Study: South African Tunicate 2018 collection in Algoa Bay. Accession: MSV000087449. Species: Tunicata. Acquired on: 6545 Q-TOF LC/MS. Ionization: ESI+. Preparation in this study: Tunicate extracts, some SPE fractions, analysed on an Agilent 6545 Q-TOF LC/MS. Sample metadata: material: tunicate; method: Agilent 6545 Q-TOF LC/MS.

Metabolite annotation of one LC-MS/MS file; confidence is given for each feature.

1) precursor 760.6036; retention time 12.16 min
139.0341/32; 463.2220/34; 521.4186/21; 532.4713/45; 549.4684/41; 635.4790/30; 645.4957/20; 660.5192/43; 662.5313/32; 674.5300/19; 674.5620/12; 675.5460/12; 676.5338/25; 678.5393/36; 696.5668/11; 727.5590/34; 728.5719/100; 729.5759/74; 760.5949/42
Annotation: Unassigned.

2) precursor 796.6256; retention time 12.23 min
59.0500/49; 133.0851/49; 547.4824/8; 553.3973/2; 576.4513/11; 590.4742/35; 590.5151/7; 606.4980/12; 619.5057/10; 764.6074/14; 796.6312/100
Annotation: Not annotated.

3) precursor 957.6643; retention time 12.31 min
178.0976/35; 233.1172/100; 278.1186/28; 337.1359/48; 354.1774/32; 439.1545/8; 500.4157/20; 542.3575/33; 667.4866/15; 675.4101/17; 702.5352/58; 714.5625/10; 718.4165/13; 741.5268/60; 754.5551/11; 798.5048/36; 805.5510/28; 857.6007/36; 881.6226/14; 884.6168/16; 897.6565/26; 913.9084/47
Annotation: No annotation.

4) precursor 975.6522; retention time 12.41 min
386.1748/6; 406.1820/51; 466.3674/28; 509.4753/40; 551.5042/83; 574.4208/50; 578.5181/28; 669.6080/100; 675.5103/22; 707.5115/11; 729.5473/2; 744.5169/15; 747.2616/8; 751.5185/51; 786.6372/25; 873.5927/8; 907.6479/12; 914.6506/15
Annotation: Unknown.

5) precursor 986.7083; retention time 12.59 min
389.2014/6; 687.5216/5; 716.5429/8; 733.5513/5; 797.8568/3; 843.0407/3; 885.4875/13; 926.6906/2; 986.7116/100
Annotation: Not annotated.

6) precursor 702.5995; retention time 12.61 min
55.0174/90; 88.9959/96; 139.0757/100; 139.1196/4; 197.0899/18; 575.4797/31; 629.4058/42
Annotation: Unknown.

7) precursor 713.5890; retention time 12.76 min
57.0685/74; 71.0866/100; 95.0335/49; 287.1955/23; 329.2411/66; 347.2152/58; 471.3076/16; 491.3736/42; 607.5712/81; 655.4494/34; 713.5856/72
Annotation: Not annotated.

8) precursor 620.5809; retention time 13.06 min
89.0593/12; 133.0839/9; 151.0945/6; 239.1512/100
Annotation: Unknown.

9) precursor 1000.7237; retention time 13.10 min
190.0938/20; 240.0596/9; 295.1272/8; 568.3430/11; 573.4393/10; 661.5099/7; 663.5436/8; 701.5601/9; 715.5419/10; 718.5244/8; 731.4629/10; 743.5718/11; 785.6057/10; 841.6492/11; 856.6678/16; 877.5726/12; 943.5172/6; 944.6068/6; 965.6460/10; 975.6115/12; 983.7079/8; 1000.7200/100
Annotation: Unassigned.

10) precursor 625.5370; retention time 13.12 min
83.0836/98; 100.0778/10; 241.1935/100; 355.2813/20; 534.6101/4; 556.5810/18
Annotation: Unassigned.

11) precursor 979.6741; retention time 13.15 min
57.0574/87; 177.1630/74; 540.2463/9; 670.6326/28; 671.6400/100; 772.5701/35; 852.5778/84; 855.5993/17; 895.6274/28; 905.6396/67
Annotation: No annotation.

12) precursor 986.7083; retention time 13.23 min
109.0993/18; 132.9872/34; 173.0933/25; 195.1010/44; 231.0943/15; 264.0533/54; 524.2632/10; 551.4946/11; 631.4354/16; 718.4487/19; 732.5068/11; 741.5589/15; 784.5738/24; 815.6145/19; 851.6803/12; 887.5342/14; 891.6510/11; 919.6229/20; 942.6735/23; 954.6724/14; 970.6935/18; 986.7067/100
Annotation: No annotation.

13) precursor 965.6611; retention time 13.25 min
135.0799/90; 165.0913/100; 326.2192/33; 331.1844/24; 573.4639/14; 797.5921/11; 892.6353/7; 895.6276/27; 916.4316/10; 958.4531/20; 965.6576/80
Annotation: Unknown.

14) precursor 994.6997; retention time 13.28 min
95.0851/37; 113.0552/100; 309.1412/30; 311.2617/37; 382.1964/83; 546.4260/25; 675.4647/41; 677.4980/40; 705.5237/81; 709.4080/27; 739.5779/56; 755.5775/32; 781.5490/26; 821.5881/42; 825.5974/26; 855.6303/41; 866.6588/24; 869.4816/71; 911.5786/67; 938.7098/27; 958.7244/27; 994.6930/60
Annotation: Unknown.

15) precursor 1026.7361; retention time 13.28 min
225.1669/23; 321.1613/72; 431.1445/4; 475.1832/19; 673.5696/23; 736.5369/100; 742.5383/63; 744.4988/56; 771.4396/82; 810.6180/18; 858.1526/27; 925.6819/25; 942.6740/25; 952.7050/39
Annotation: Unassigned.

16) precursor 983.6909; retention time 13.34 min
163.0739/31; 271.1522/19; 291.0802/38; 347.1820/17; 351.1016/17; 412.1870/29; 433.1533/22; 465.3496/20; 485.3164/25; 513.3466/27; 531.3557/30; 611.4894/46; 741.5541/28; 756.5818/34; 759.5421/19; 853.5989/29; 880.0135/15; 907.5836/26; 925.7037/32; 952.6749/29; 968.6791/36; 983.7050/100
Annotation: No annotation.

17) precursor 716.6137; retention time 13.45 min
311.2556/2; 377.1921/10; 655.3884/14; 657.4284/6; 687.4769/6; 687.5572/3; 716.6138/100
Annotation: Not annotated.

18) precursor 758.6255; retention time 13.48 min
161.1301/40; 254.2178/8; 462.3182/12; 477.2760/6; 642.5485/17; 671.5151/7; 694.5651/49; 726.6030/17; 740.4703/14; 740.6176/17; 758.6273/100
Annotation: No annotation.

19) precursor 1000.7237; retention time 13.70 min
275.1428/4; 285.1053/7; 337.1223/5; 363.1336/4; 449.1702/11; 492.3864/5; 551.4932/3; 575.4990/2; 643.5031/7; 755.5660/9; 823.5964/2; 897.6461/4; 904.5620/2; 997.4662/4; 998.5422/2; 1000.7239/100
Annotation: No confident match or formula.

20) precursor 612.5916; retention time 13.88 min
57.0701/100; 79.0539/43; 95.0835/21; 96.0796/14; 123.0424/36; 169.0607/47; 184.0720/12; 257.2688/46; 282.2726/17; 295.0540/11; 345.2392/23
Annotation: Assigned ions: 79.0539 C6H7+, 57.0701 C4H9+. Ion formula C38H78NO4+; adduct and structure open.

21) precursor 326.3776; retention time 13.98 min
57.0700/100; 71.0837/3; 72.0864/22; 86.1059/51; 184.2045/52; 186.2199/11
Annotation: Assigned ions: 186.2199 C12H28N+, 184.2045 C12H26N+, 57.0700 C4H9+. Ion formula C22H48N+; adduct and structure open.

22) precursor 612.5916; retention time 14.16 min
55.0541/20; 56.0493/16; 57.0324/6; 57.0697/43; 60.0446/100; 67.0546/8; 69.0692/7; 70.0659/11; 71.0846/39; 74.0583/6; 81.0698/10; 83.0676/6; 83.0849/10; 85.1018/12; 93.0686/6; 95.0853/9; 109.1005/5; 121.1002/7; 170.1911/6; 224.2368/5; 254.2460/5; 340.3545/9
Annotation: Fragment formulas: 81.0698 C6H9+, 71.0846 C5H11+, 60.0446 C2H6NO+, 57.0697 C4H9+, 56.0493 C3H6N+, 55.0541 C4H7+. Lipid Cer 38:0;O3 (C38H77NO4, [M+H]+); chains and positions are not fixed.

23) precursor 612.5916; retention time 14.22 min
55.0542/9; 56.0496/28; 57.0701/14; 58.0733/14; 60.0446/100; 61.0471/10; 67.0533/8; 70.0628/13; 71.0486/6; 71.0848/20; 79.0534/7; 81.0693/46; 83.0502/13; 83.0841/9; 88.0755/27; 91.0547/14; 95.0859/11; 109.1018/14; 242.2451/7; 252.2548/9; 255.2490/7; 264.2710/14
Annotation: Peaks explained: 88.0755 C4H10NO+, 81.0693 C6H9+, 71.0848 C5H11+, 60.0446 C2H6NO+, 57.0701 C4H9+, 56.0496 C3H6N+. Lipid Cer 38:0;O3 (C38H77NO4, [M+H]+); chains and positions are not fixed.

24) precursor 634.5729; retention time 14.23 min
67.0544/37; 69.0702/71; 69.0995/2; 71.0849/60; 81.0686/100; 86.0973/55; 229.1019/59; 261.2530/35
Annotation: Lipid Cer 38:0;O3 (C38H77NO4, [M+Na]+); chains and positions are not fixed. Another ion of the same compound would help confirm this.

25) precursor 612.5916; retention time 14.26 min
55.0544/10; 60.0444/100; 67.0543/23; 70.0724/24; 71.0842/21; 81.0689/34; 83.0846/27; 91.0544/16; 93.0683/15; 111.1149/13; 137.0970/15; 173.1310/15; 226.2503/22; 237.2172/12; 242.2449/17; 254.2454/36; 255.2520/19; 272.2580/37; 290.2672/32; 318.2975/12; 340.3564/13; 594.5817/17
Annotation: Fragment formulas: 272.2580 C16H34NO2+, 254.2454 C16H32NO+, 81.0689 C6H9+. Ion formula C38H78NO4+; adduct and structure open.
